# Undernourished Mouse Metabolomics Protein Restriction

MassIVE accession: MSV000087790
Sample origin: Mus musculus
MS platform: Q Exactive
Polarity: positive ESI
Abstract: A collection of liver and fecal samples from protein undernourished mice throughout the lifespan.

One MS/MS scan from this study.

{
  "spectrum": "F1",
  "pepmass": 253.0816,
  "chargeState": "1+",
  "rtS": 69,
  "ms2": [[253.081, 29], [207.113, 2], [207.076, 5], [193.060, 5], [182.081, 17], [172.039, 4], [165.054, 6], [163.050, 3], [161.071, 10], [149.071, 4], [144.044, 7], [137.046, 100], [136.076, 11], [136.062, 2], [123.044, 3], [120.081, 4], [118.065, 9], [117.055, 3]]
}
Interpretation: Tentative composition C11H13N2O5+.
Peak assignments: m/z 253.081 C11H13N2O5+ (precursor); m/z 207.076 C10H11N2O3+ (CH2O2 lost); m/z 193.060 C9H9N2O3+ (C2H4O2 lost); m/z 182.081 C9H12NO3+ (C2HNO2 lost); m/z 172.039 C10H6NO2+ (CH7NO3 lost); m/z 165.054 C9H9O3+ (C2H4N2O2 lost); m/z 161.071 C9H9N2O+ (C2H4O4 lost); m/z 144.044 C9H6NO+; m/z 137.046 C4H9O5+; m/z 136.076 C8H10NO+; m/z 118.065 C8H8N+
Ranked candidates for C11H12N2O5 [M+H]+: NC(=O)C(=O)NC(Cc1ccc(O)cc1)C(=O)O (in silico): 12%; not listed: 88%
